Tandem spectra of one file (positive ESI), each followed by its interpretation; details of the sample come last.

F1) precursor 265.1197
mass:84.045, height:29.4, id:C4H6NO+ | mass:91.056, height:42.8, id:C7H7+ benzyl/tropylium | mass:92.057, height:3.7 | mass:101.071, height:2.2, id:C4H9N2O+ | mass:129.065, height:4.0, id:C5H9N2O2+ |
mass:130.051, height:100.0, id:C5H8NO3+ from *C(CCC(N)=O)C(=O)O | mass:131.056, height:3.1 | mass:132.057, height:2.3 | mass:136.077, height:12.3, id:C8H10NO+ from *NC(=O)Cc1ccccc1 | mass:144.994, height:2.7 |
mass:147.076, height:5.5
[M+H]+, C13H16N2O4, NC(=O)CCC(NC(=O)Cc1ccccc1)C(=O)O, Phenylacetylglutamine [level 2]. Belongs to Organic acids and derivatives / Carboxylic acids and derivatives. Retention 117 s.

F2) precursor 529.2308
mass:84.045, height:4.2, id:C4H6NO+ | mass:91.055, height:4.3, id:C7H7+ | mass:101.072, height:2.2 | mass:129.067, height:13.6, id:C5H9N2O2+ | mass:130.051, height:100.0, id:C5H8NO3+ |
mass:131.054, height:6.5 | mass:136.077, height:14.3, id:C8H10NO+ | mass:147.078, height:17.3, id:C5H11N2O3+ | mass:219.115, height:2.9 | mass:247.110, height:6.1, id:C13H15N2O3+ |
mass:248.094, height:9.7, id:C13H14NO4+ | mass:249.097, height:1.4 | mass:265.120, height:43.1, id:C13H17N2O4+ | mass:266.124, height:7.0
Ion formula C26H33N4O8+; adduct and structure open. Likely class: Carboxylic acids and derivatives. Confidence 1.00. Retention 123 s.
Possible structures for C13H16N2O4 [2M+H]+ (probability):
Phenylacetylglutamine, NC(=O)CCC(NC(=O)Cc1ccccc1)C(=O)O (0.30)
something else (0.70)

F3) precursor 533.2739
mass:165.093, height:7.8, id:C10H13O2+ | mass:199.023, height:14.0, id:C6H8NaO6+ | mass:217.034, height:18.4 | mass:322.277, height:11.6 | mass:340.283, height:7.6 |
mass:341.175, height:9.3, id:C19H26NaO4+ | mass:357.243, height:100.0, id:C21H34NaO3+ | mass:358.245, height:23.8 | mass:359.183, height:50.0, id:C19H28NaO5+ | mass:359.257, height:33.2, id:C21H36NaO3+ |
mass:360.188, height:12.0 | mass:360.260, height:7.2 | mass:375.264, height:5.3 | mass:533.272, height:73.1, id:C27H42NaO9+ (precursor)
C27H42NaO9+; most likely C27H42O9 as [M+Na]+. No structure assigned. Likely class: Steroids and steroid derivatives. Confidence 0.97. Retention 278 s.
Possible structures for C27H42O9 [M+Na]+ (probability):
17alpha-hydroxypregnanolone glucuronide, CC(=O)C1(O)CCC2C3CCC4CC(OC5OC(C(=O)O)C(O)C(O)C5O)CCC4(C)C3CCC21C (0.18)
CC12CCC(O)CC1CCC1C2CCC2(C)C(C(=O)COC3OC(C(=O)O)C(O)C(O)C3O)CCC12 (0.06)
CC12CCC(OC3OC(C(=O)O)C(O)C(O)C3O)CC1CCC1C2CCC2(C)C(C(=O)CO)CCC12 (0.04)
something else (0.72)

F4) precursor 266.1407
mass:85.030, height:100.0, id:C4H5O2+ | mass:86.035, height:5.9 | mass:105.034, height:25.5, id:C7H5O+ | mass:130.052, height:13.0, id:C5H8NO3+ | mass:131.069, height:7.8 |
mass:144.105, height:4.9 | mass:147.986, height:11.2 | mass:158.081, height:7.9, id:C7H12NO3+ | mass:159.065, height:7.7 | mass:163.005, height:6.0 |
mass:176.094, height:9.0, id:C7H14NO4+ (C7H6 lost) | mass:177.055, height:6.1, id:C10H9O3+ (C4H11NO lost) | mass:199.031, height:5.5 | mass:207.067, height:20.9, id:C11H11O4+ (C3H9N lost)
Ion formula C14H20NO4+; adduct and structure open. Likely class: Benzene and substituted derivatives. Confidence 1.00. Retention 141 s.
Possible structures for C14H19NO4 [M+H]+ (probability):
Benzoyl-carnitine, C[N+](C)(C)CC(CC(=O)[O-])OC(=O)c1ccccc1 (0.30)
something else (0.70)

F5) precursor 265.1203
mass:83.061, height:3.5, id:C4H7N2+ | mass:84.045, height:46.9, id:C4H6NO+ | mass:85.048, height:2.4 | mass:91.055, height:47.0, id:C7H7+ benzyl/tropylium | mass:92.058, height:3.9 |
mass:101.072, height:2.6, id:C4H9N2O+ | mass:102.056, height:1.9, id:C4H8NO2+ | mass:129.067, height:5.1, id:C5H9N2O2+ | mass:130.051, height:100.0, id:C5H8NO3+ from *C(CCC(N)=O)C(=O)O | mass:131.054, height:4.8 |
mass:136.077, height:14.1, id:C8H10NO+ from *NC(=O)Cc1ccccc1 | mass:137.080, height:1.4 | mass:147.078, height:5.3, id:C5H11N2O3+ from *NC(CCC(N)=O)C(=O)O
Putatively Phenylacetylglutamine (C13H16N2O4, [M+H]+): NC(=O)CCC(NC(=O)Cc1ccccc1)C(=O)O. Class: Organic acids and derivatives / Carboxylic acids and derivatives. Retention 120 s.

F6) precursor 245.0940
mass:115.055, height:20.6, id:C9H7+ | mass:116.058, height:2.7 | mass:142.066, height:16.3, id:C10H8N+ | mass:143.071, height:2.2 | mass:170.062, height:100.0, id:C11H8NO+ (C2H5NO2 lost) |
mass:171.064, height:10.1
C13H13N2O3+; most likely C13H12N2O3 as [M+H]+. No structure assigned. Likely class: Carboxylic acids and derivatives. Confidence 1.00. Retention 206 s.
Possible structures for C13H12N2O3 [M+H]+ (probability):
Indolyl-3-acryloylglycine, O=C(O)CNC(=O)C=Cc1c[nH]c2ccccc12 (0.30)
2-[3-(1H-indol-2-yl)prop-2-enoylamino]acetic acid, O=C(O)CNC(=O)C=Cc1cc2ccccc2[nH]1 (0.18)
something else (0.52)

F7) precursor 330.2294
mass:67.055, height:6.6, id:C5H7+ | mass:81.071, height:5.9, id:C6H9+ | mass:91.054, height:7.6, id:C7H7+ | mass:105.070, height:5.3, id:C8H9+ | mass:109.102, height:100.0, id:C8H13+ |
mass:119.087, height:8.0, id:C9H11+ | mass:125.100, height:9.7 | mass:127.113, height:19.1, id:C8H15O+ | mass:138.053, height:6.3 | mass:144.106, height:10.1 |
mass:161.097, height:6.5, id:C11H13O+ | mass:213.135, height:5.5 | mass:271.208, height:8.7 | mass:330.231, height:44.3, id:C17H32NO5+ (precursor)
Ion formula C17H32NO5+; adduct and structure open. Confidence 0.91. Retention 229 s.

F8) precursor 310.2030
mass:81.070, height:8.3, id:C6H9+ | mass:85.029, height:100.0, id:C4H5O2+ | mass:105.071, height:5.6, id:C8H9+ | mass:121.103, height:5.5, id:C9H13+ | mass:123.119, height:8.3, id:C9H15+ |
mass:131.087, height:5.8, id:C10H11+ | mass:144.103, height:15.2, id:C7H14NO2+ | mass:147.082, height:14.7, id:C10H11O+ | mass:149.097, height:4.7, id:C10H13O+ | mass:156.078, height:5.1 |
mass:157.052, height:6.4, id:C7H9O4+ | mass:165.093, height:5.7, id:C10H13O2+ | mass:251.130, height:7.1, id:C14H19O4+ (C3H9N lost) | mass:310.202, height:9.8, id:C17H28NO4+ (precursor)
acylcarnitine; CAR 10:3; C17H27NO4; [M+H]+. Retention 237 s.

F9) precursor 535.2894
mass:189.165, height:2.7 | mass:199.022, height:8.9, id:C6H8NaO6+ | mass:217.035, height:12.6 | mass:343.219, height:2.1 | mass:357.240, height:4.1, id:C21H34NaO3+ |
mass:357.282, height:5.6 | mass:359.258, height:99.3, id:C21H36NaO3+ | mass:360.262, height:23.1 | mass:361.238, height:2.7 | mass:535.288, height:100.0, id:C27H44NaO9+ (precursor)
C27H44NaO9+; most likely C27H44O9 as [M+Na]+. No structure assigned. Likely class: Steroids and steroid derivatives. Confidence 0.98. Retention 288 s.
Possible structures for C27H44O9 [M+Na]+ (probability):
Pregnanetriol 3a-O-b-glucuronide, CC(O)C1(O)CCC2C3CCC4CC(OC5OC(C(=O)O)C(O)C(O)C5O)CCC4(C)C3CCC21C (0.09)
CC(O)C1CCC2C3CC(O)C4CC(OC5OC(C(=O)O)C(O)C(O)C5O)CCC4(C)C3CCC12C (0.04)
something else (0.87)

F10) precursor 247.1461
mass:91.056, height:4.7, id:C7H7+ | mass:115.055, height:6.4, id:C9H7+ | mass:118.066, height:41.2, id:C8H8N+ | mass:119.072, height:4.1 | mass:142.069, height:5.4 |
mass:143.076, height:12.6 | mass:144.082, height:37.5, id:C10H10N+ | mass:146.062, height:100.0, id:C9H8NO+ | mass:147.066, height:23.7 | mass:170.061, height:20.2, id:C11H8NO+ (C3H11NO lost) |
mass:171.062, height:4.5 | mass:188.073, height:58.9, id:C11H10NO2+ (C3H9N lost)
Ion formula C14H19N2O2+; adduct and structure open. Likely class: Carboxylic acids and derivatives. Confidence 1.00. Retention 90 s.

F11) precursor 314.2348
mass:81.071, height:6.1, id:C6H9+ | mass:85.029, height:100.0, id:C4H5O2+ | mass:86.033, height:5.2 | mass:95.086, height:5.5, id:C7H11+ | mass:105.073, height:4.9 |
mass:107.087, height:7.3, id:C8H11+ | mass:109.103, height:12.2, id:C8H13+ | mass:135.117, height:6.5, id:C10H15+ | mass:144.103, height:17.9, id:C7H14NO2+ | mass:149.060, height:5.4, id:C9H9O2+ |
mass:153.129, height:7.1, id:C10H17O+ | mass:255.160, height:17.0, id:C14H23O4+ (C3H9N lost) | mass:281.230, height:5.1 | mass:314.234, height:15.5, id:C17H32NO4+ (precursor)
Level 3: CAR 10:1 | C17H31NO4 | [M+H]+. Retention 265 s.

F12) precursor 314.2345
mass:77.006, height:19.6 | mass:81.071, height:5.3, id:C6H9+ | mass:85.029, height:100.0, id:C4H5O2+ | mass:86.032, height:10.1 | mass:98.976, height:11.7 |
mass:119.087, height:6.5, id:C9H11+ | mass:135.117, height:5.9, id:C10H15+ | mass:144.103, height:12.9, id:C7H14NO2+ | mass:145.103, height:10.0, id:C11H13+ | mass:147.118, height:5.9, id:C11H15+ |
mass:157.102, height:6.3, id:C12H13+ | mass:255.114, height:5.2 | mass:255.164, height:6.2, id:C14H23O4+ (C3H9N lost) | mass:314.233, height:23.2, id:C17H32NO4+ (precursor)
Level 3: CAR 10:1 | C17H31NO4 | [M+H]+. Retention 276 s.

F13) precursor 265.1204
mass:83.062, height:3.1, id:C4H7N2+ | mass:84.045, height:44.0, id:C4H6NO+ | mass:85.047, height:1.9 | mass:91.055, height:45.6, id:C7H7+ benzyl/tropylium | mass:92.059, height:3.9 |
mass:101.072, height:2.0, id:C4H9N2O+ | mass:102.056, height:1.5, id:C4H8NO2+ | mass:129.068, height:4.7, id:C5H9N2O2+ | mass:130.051, height:100.0, id:C5H8NO3+ from *C(CCC(N)=O)C(=O)O | mass:131.055, height:5.4 |
mass:136.077, height:13.8, id:C8H10NO+ from *NC(=O)Cc1ccccc1 | mass:147.078, height:6.3, id:C5H11N2O3+ from *NC(CCC(N)=O)C(=O)O
C13H16N2O4, seen as [M+H]+. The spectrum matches Phenylacetylglutamine, NC(=O)CCC(NC(=O)Cc1ccccc1)C(=O)O (MSI level 2). Class: Carboxylic acids and derivatives. Retention 118 s.

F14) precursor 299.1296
mass:103.056, height:3.1 | mass:105.071, height:13.1, id:C8H9+ | mass:107.050, height:100.0, id:C7H7O+ | mass:108.054, height:6.4 | mass:121.066, height:5.5, id:C8H9O+ |
mass:133.066, height:75.8, id:C9H9O+ | mass:134.070, height:7.7 | mass:145.066, height:28.7, id:C10H9O+ | mass:149.061, height:4.3, id:C9H9O2+ | mass:159.082, height:8.3, id:C11H11O+ |
mass:235.111, height:3.1, id:C17H15O+ (CH2O2 + H2O lost) | mass:245.098, height:4.9, id:C18H13O+ (3 H2O lost) | mass:248.084, height:5.5 | mass:263.109, height:5.4, id:C18H15O2+ (2 H2O lost)
Level 3: C18H18O4 | [M+H]+ | Enterolactone or isomer | C(c1cccc(O)c1)C1COC(=O)C1Cc1cccc(O)c1. Retention 227 s.

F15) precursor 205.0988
mass:91.055, height:8.9, id:C7H7+ | mass:115.055, height:18.7, id:C9H7+ (C2H6N2O2 lost) | mass:117.060, height:14.5 | mass:118.066, height:100.0, id:C8H8N+ from *c1c[nH]c2ccccc12 | mass:130.067, height:15.0, id:C9H8N+ indolylmethyl (quinolinium) |
mass:132.082, height:28.0, id:C9H10N+ from *Cc1c[nH]c2ccccc12 | mass:142.066, height:19.9, id:C10H8N+ (CH5NO2 lost) | mass:143.074, height:40.6 | mass:144.082, height:39.9, id:C10H10N+ (CH3NO2 lost) | mass:146.061, height:86.1, id:C9H8NO+ (C2H5NO lost) |
mass:147.064, height:8.0 | mass:159.094, height:15.9, id:C10H11N2+ tryptophan immonium | mass:170.061, height:19.2, id:C11H8NO+ (H2O + NH3 lost) | mass:188.072, height:13.2, id:C11H10NO2+ (NH3 lost)
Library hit: Tryptophan; C11H12N2O2; [M+H]+; NC(Cc1c[nH]c2ccccc12)C(=O)O. Class: Organoheterocyclic compounds / Indoles and derivatives. Retention 59 s.

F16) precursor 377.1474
mass:71.048, height:3.9 | mass:93.070, height:4.2 | mass:107.087, height:10.8 | mass:149.061, height:3.8 | mass:149.097, height:3.9 |
mass:167.108, height:9.1 | mass:172.089, height:13.2, id:C10H10N3+ | mass:198.073, height:4.7 | mass:200.084, height:10.2, id:C11H10N3O+ | mass:216.078, height:11.0, id:C11H10N3O2+ |
mass:243.089, height:100.0 | mass:244.092, height:16.1 | mass:359.139, height:5.7, id:C17H19N4O5+ (H2O lost) | mass:377.147, height:30.9, id:C17H21N4O6+ (precursor)
Tentative: Riboflavin (C17H20N4O6, [M+H]+), c1c(C)c(C)cc2c1nc1c(=O)[nH]c(=O)nc-1n2CC(O)C(O)C(O)CO, or a close isomer. Retention 171 s.

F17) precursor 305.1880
mass:95.086, height:8.5, id:C7H11+ | mass:108.080, height:8.9, id:C7H10N+ | mass:120.082, height:9.6, id:C8H10N+ | mass:121.097, height:5.8, id:C4H13N2O2+ | mass:124.077, height:13.0, id:C7H10NO+ |
mass:138.094, height:16.2, id:C8H12NO+ | mass:143.053, height:5.4 | mass:147.118, height:11.1, id:C11H15+ | mass:162.094, height:5.4, id:C10H12NO+ | mass:166.087, height:14.0, id:C9H12NO2+ |
mass:167.097, height:5.2 | mass:180.104, height:100.0, id:C10H14NO2+ | mass:181.107, height:11.4 | mass:245.167, height:10.3, id:C15H21N2O+ (C2H4O2 lost)
Ion formula C17H25N2O3+; adduct and structure open. Confidence 0.98. Retention 221 s.

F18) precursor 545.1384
mass:130.052, height:100.0, id:C5H8NO3+ | mass:177.032, height:15.5, id:C8H5N2O3+ | mass:178.003, height:17.7 | mass:186.023, height:10.6, id:C7H8NO3S+ | mass:188.075, height:14.7, id:C8H14NO2S+ |
mass:199.072, height:27.2, id:C8H11N2O4+ | mass:223.026, height:18.2 | mass:248.093, height:9.3 | mass:289.038, height:10.8 | mass:298.056, height:23.9 |
mass:317.116, height:32.6 | mass:337.109, height:14.8 | mass:351.107, height:9.9 | mass:374.143, height:9.5
C21H29N4O9S2+; most likely C21H28N4O9S2 as [M+H]+. No structure assigned. Likely class: Carboxylic acids and derivatives. Confidence 0.94. Retention 133 s.
Possible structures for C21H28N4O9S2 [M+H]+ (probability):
NC(CSSCC(NC(=O)CCC(NC(=O)Cc1ccccc1)C(=O)O)C(=O)NCC(=O)O)C(=O)O (in silico) (0.20)
something else (0.80)

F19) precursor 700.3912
mass:126.055, height:13.7, id:C6H8NO2+ | mass:135.119, height:5.2, id:C10H15+ | mass:138.056, height:61.9, id:C7H8NO2+ | mass:139.059, height:5.0 | mass:144.069, height:16.7 |
mass:147.119, height:4.4, id:C11H15+ | mass:168.068, height:35.2, id:C8H10NO3+ | mass:169.072, height:4.9 | mass:186.078, height:41.7, id:C8H12NO4+ | mass:204.088, height:100.0, id:C8H14NO5+ |
mass:205.095, height:6.5 | mass:222.099, height:8.5, id:C8H16NO6+ | mass:285.260, height:27.5, id:C21H33+ | mass:286.262, height:5.5
C35H58NO13+; most likely C35H57NO13 as [M+H]+. No structure assigned. Likely class: Steroids and steroid derivatives. Confidence 0.91. Retention 262 s.

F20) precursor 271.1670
mass:83.061, height:2.7 | mass:84.046, height:33.7, id:C4H6NO+ | mass:85.029, height:14.3, id:C4H5O2+ | mass:97.103, height:7.1, id:C7H13+ | mass:101.071, height:9.1, id:C4H9N2O+ |
mass:125.101, height:2.7 | mass:126.100, height:3.1 | mass:129.068, height:3.7 | mass:130.051, height:100.0, id:C5H8NO3+ | mass:131.055, height:8.5 |
mass:132.056, height:2.9 | mass:142.124, height:5.0, id:C8H16NO+ | mass:147.078, height:15.8, id:C5H11N2O3+ | mass:170.945, height:2.7
C13H23N2O4+; most likely C13H22N2O4 as [M+H]+. No structure assigned. Confidence 0.93. Retention 211 s.

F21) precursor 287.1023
mass:91.055, height:15.8, id:C7H7+ benzyl/tropylium | mass:92.059, height:11.2 | mass:123.054, height:25.9, id:C4H8N2NaO+ | mass:130.051, height:11.2, id:C5H8NO3+ from *C(CCC(N)=O)C(=O)O | mass:151.049, height:40.9, id:C5H8N2NaO2+ |
mass:152.034, height:25.4 | mass:169.061, height:28.6 | mass:199.029, height:5.3 | mass:203.036, height:5.3, id:C11H7O4+ (C2H9N2Na lost) | mass:242.079, height:25.1, id:C12H13NNaO3+ (CH3NO lost) |
mass:260.082, height:5.2 | mass:270.074, height:29.1, id:C13H13NNaO4+ (NH3 lost) | mass:277.094, height:6.2 | mass:287.102, height:100.0, id:C13H16N2NaO4+ (precursor)
C13H16N2O4, seen as [M+Na]+; assigned to Phenylacetylglutamine, NC(=O)CCC(NC(=O)Cc1ccccc1)C(=O)O. Likely class: Carboxylic acids and derivatives. Confidence 0.94. Retention 118 s.
Possible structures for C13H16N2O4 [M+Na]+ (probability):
Phenylacetylglutamine, NC(=O)CCC(NC(=O)Cc1ccccc1)C(=O)O (0.94)
something else (0.06)

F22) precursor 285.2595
mass:95.087, height:68.3, id:C7H11+ | mass:107.086, height:60.3, id:C8H11+ | mass:109.102, height:91.9, id:C8H13+ | mass:119.086, height:54.5, id:C9H11+ | mass:121.102, height:68.0, id:C9H13+ |
mass:133.102, height:49.6, id:C10H13+ | mass:135.118, height:62.0, id:C10H15+ | mass:147.118, height:58.3, id:C11H15+ | mass:149.134, height:59.0, id:C11H17+ | mass:161.133, height:68.6, id:C12H17+ |
mass:175.149, height:100.0, id:C13H19+ | mass:189.166, height:86.3, id:C14H21+ (C7H12 lost) | mass:203.181, height:82.5, id:C15H23+ (C6H10 lost) | mass:285.258, height:77.3, id:C21H33+ (precursor)
Ion formula C21H33+; adduct and structure open. Confidence 1.00. Retention 304 s.
Possible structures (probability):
pregnanediol, CC(O)C1CCC2C3CCC4CC(O)CCC4(C)C3CCC12C as [M+H-2H2O]+ (0.30)
C=C1CCC(=CC=C2CCCC3(C)C(C)CCC23)CC1C as [M+H]+ (0.06)
bolasterone m, CC1CC2CC(O)CCC2(C)C2CCC3(C)C(CCC3(C)O)C12 as [M+H-2H2O]+ (0.03)
something else (0.61)

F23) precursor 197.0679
mass:93.034, height:2.2 | mass:94.030, height:12.2, id:C5H4NO+ | mass:97.027, height:7.6 | mass:112.040, height:17.9, id:C5H6NO2+ (C2H3N3O lost) | mass:113.042, height:2.0 |
mass:120.045, height:4.3 | mass:121.030, height:19.6 | mass:122.025, height:3.9 | mass:125.022, height:2.2 | mass:140.047, height:100.0, id:C5H6N3O2+ (C2H3NO lost) |
mass:141.051, height:7.9 | mass:151.057, height:2.2 | mass:182.045, height:14.7 | mass:197.068, height:31.2, id:C7H9N4O3+ (precursor)
C7H9N4O3+; most likely C7H8N4O3 as [M+H]+. No structure assigned. Confidence 0.85. Retention 53 s.
Possible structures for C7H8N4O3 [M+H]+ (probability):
1,7-dimethyluric acid, Cn1c(=O)[nH]c2[nH]c(=O)n(C)c2c1=O (0.39)
1,9-dimethyluric acid, Cn1c(=O)[nH]c2c([nH]c(=O)n2C)c1=O (0.09)
something else (0.52)

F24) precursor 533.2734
mass:141.020, height:2.6 | mass:163.000, height:4.2, id:C6H4NaO4+ | mass:175.147, height:3.3 | mass:199.021, height:17.0 | mass:217.034, height:16.6 |
mass:283.242, height:4.2 | mass:341.170, height:4.2 | mass:357.243, height:100.0, id:C21H34NaO3+ | mass:358.244, height:18.9 | mass:359.185, height:18.8 |
mass:359.255, height:27.5, id:C21H36NaO3+ | mass:360.187, height:3.0 | mass:360.260, height:6.0 | mass:533.274, height:74.8, id:C27H42NaO9+ (precursor)
C27H42NaO9+; most likely C27H42O9 as [M+Na]+. No structure assigned. Likely class: Steroids and steroid derivatives. Confidence 0.98. Retention 277 s.
Possible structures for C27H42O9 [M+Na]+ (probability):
17alpha-hydroxypregnanolone glucuronide, CC(=O)C1(O)CCC2C3CCC4CC(OC5OC(C(=O)O)C(O)C(O)C5O)CCC4(C)C3CCC21C (0.18)
CC12CCC(O)CC1CCC1C2CCC2(C)C(C(=O)COC3OC(C(=O)O)C(O)C(O)C3O)CCC12 (0.06)
CC12CCC(OC3OC(C(=O)O)C(O)C(O)C3O)CC1CCC1C2CCC2(C)C(C(=O)CO)CCC12 (0.04)
something else (0.72)

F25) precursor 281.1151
mass:84.045, height:45.2, id:C4H6NO+ | mass:107.050, height:69.3, id:C7H7O+ | mass:108.054, height:8.7 | mass:120.082, height:31.7, id:C8H10N+ | mass:129.069, height:3.9 |
mass:130.051, height:100.0, id:C5H8NO3+ | mass:131.054, height:8.7 | mass:132.068, height:10.3 | mass:147.078, height:5.6, id:C5H11N2O3+ | mass:152.071, height:8.2, id:C8H10NO2+ |
mass:194.031, height:5.5 | mass:197.069, height:3.2 | mass:235.012, height:2.8
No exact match. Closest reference: FA 9:4 amide of glutamine ([M+H]+ 279.1339), shifted by +1.9793 (+O -CH2). (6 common, 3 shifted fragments) Likely C13H16N2O5, observed as [M+H]+. The link is tentative. Retention 53 s.

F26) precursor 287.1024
mass:91.055, height:16.9, id:C7H7+ benzyl/tropylium | mass:92.060, height:7.1 | mass:123.054, height:18.5, id:C4H8N2NaO+ | mass:124.008, height:7.4 | mass:124.037, height:5.1, id:C4H7NNaO2+ |
mass:151.049, height:35.0, id:C5H8N2NaO2+ | mass:152.033, height:30.9, id:C5H7NNaO3+ | mass:159.044, height:5.0 | mass:169.060, height:19.1, id:C5H10N2NaO3+ | mass:203.033, height:4.9 |
mass:241.096, height:6.0, id:C12H14N2NaO2+ (CH2O2 lost) | mass:242.082, height:11.9, id:C12H13NNaO3+ (CH3NO lost) | mass:270.074, height:27.0, id:C13H13NNaO4+ (NH3 lost) | mass:287.102, height:100.0, id:C13H16N2NaO4+ (precursor)
C13H16N2O4, seen as [M+Na]+; assigned to Phenylacetylglutamine, NC(=O)CCC(NC(=O)Cc1ccccc1)C(=O)O. Likely class: Carboxylic acids and derivatives. Confidence 0.94. Retention 121 s.
Possible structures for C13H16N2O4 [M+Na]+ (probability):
Phenylacetylglutamine, NC(=O)CCC(NC(=O)Cc1ccccc1)C(=O)O (0.94)
something else (0.06)

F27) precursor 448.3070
mass:145.102, height:57.4, id:C11H13+ | mass:147.118, height:12.6, id:C11H15+ | mass:159.118, height:13.5, id:C12H15+ | mass:199.151, height:13.5, id:C15H19+ | mass:201.164, height:12.8, id:C15H21+ |
mass:213.164, height:12.0, id:C16H21+ | mass:215.184, height:12.3 | mass:309.259, height:100.0, id:C23H33+ | mass:310.262, height:34.7 | mass:319.241, height:10.0, id:C24H31+ |
mass:337.254, height:33.1, id:C24H33O+ | mass:355.263, height:41.9, id:C24H35O2+ (C2H7NO3 lost) | mass:356.271, height:11.2 | mass:373.278, height:11.7, id:C24H37O3+ (C2H5NO2 lost)
Ion formula C26H42NO5+; adduct and structure open. Likely class: Steroids and steroid derivatives. Confidence 1.00. Retention 306 s.

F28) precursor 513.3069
mass:133.103, height:34.8, id:C10H13+ | mass:141.019, height:19.8, id:C6H5O4+ | mass:145.101, height:15.0, id:C11H13+ | mass:147.119, height:18.1, id:C11H15+ | mass:159.118, height:22.1, id:C12H15+ |
mass:161.134, height:20.8, id:C12H17+ | mass:187.147, height:18.3 | mass:189.165, height:16.2, id:C14H21+ | mass:283.244, height:100.0, id:C21H31+ | mass:284.245, height:26.0 |
mass:301.255, height:45.0, id:C21H33O+ | mass:321.259, height:25.7, id:C24H33+ | mass:339.270, height:28.1, id:C24H35O+ | mass:511.227, height:44.0
C27H45O9+; most likely C27H44O9 as [M+H]+. No structure assigned. Confidence 0.96. Retention 288 s.

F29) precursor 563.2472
mass:180.103, height:1.9 | mass:181.013, height:2.2 | mass:199.023, height:23.4, id:C6H8NaO6+ | mass:200.029, height:1.3 | mass:261.114, height:1.7 |
mass:387.215, height:100.0, id:C21H32NaO5+ | mass:387.342, height:1.5 | mass:388.217, height:22.6 | mass:389.222, height:2.9 | mass:405.223, height:4.4 |
mass:406.236, height:3.3 | mass:561.319, height:1.4 | mass:563.246, height:21.6, id:C27H40NaO11+ (precursor)
C27H40NaO11+; most likely C27H40O11 as [M+Na]+. No structure assigned. Confidence 0.98. Retention 247 s.
Possible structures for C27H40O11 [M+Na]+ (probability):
Tetrahydroaldosterone-3-glucuronide, CC12CCC(OC3OC(C(=O)O)C(O)C(O)C3O)CC1CCC1C2C2CC3(C(O)O2)C(C(=O)CO)CCC13 (0.17)
CC12CCC(O)CC1CCC1C2C(=O)CC2(C)C1CCC2(O)C(=O)COC1OC(C(=O)O)C(O)C(O)C1O (0.12)
something else (0.71)

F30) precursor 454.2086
mass:86.097, height:24.0, id:C5H12N+ | mass:112.076, height:2.0 | mass:113.024, height:1.3 | mass:141.020, height:1.2 | mass:149.062, height:5.4, id:C9H9O2+ |
mass:165.093, height:6.8, id:C10H13O2+ | mass:168.140, height:5.8, id:C10H18NO+ | mass:193.087, height:4.5, id:C11H13O3+ | mass:260.169, height:3.3 | mass:278.177, height:100.0, id:C16H24NO3+ |
mass:279.181, height:20.1 | mass:280.182, height:2.8
C22H32NO9+; most likely C22H31NO9 as [M+H]+. No structure assigned. Likely class: Organooxygen compounds. Confidence 0.99. Retention 236 s.
Possible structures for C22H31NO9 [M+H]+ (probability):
O=C(O)C1OC(Oc2cc(CCCCC(=O)N3CCCCC3)ccc2O)C(O)C(O)C1O (in silico) (0.12)
O=C(O)C1OC(Oc2ccc(CCCCC(=O)N3CCCCC3)cc2O)C(O)C(O)C1O (in silico) (0.10)
something else (0.78)

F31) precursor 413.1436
mass:119.036, height:2.3 | mass:120.067, height:3.7, id:C4H10NO3+ from *NC(C(=O)O)C(C)O | mass:136.063, height:100.0, id:C5H6N5+ protonated adenine | mass:137.066, height:7.1 | mass:162.042, height:74.8 |
mass:163.045, height:5.6 | mass:268.103, height:1.1 | mass:281.101, height:35.4, id:C10H13N6O4+ from *n1cnc2c(NC(=O)NC(C(=O)O)C(C)O)ncnc21 | mass:282.103, height:4.4
Neutral formula C15H20N6O8 ([M+H]+); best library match N6-Threonylcarbamoyladenosine, SMILES CC(O)C(NC(=O)Nc1ncnc2c1ncn2C1OC(CO)C(O)C1O)C(=O)O. Compound class: Nucleosides, nucleotides, and analogues / Purine nucleosides. Retention 140 s.

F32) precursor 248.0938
mass:76.025, height:3.5 | mass:84.045, height:60.6, id:C4H6NO+ | mass:85.029, height:100.0, id:C4H5O2+ | mass:86.032, height:9.8 | mass:91.056, height:70.8, id:C7H7+ |
mass:92.058, height:6.1 | mass:130.051, height:32.5, id:C5H8NO3+ | mass:136.076, height:25.6, id:C8H10NO+ | mass:137.081, height:4.2 | mass:144.104, height:9.1 |
mass:187.097, height:12.2 | mass:246.167, height:8.3
C13H14NO4+; most likely C13H13NO4 as [M+H]+. No structure assigned. Confidence 0.74. Retention 121 s.

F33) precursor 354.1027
mass:86.098, height:8.5, id:C5H12N+ | mass:112.078, height:4.9, id:C6H10NO+ | mass:115.054, height:8.1, id:C9H7+ | mass:123.046, height:18.9, id:C7H7O2+ | mass:133.067, height:7.5, id:C9H9O+ |
mass:147.046, height:12.6, id:C9H7O2+ | mass:152.110, height:9.5, id:C9H14NO+ | mass:161.062, height:16.8, id:C10H9O2+ | mass:171.045, height:13.3, id:C11H7O2+ | mass:189.057, height:100.0, id:C11H9O3+ |
mass:190.060, height:11.9 | mass:274.146, height:60.5, id:C16H20NO3+ (SO3 lost) | mass:275.151, height:9.5 | mass:354.103, height:4.4, id:C16H20NO6S+ (precursor)
C16H20NO6S+; most likely C16H19NO6S as [M+H]+. No structure assigned. Confidence 0.99. Retention 252 s.
Possible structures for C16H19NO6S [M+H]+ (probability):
O=C(C=CC=Cc1ccc(O)c(OS(=O)(=O)O)c1)N1CCCCC1 (in silico) (0.08)
O=C(C=CC=Cc1ccc(OS(=O)(=O)O)c(O)c1)N1CCCCC1 (in silico) (0.07)
something else (0.85)

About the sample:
Species: Homo sapiens
Acquired on: maXis
Study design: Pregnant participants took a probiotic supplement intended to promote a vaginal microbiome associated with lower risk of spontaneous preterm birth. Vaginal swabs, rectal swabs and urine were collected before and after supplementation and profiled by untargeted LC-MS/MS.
Preparation in this study: Swabs extracted in 90% ethanol; samples injected in 50% MeOH with 1 uM sulfadimethoxine; C18 reversed-phase UHPLC on a Bruker maXis Impact, positive mode MS/MS.
Sample: material: urine; clinical group: pregnant; method: C18 RP-UHPLC, positive, Bruker maXis Impact; treatment: before probiotic supplement
Study: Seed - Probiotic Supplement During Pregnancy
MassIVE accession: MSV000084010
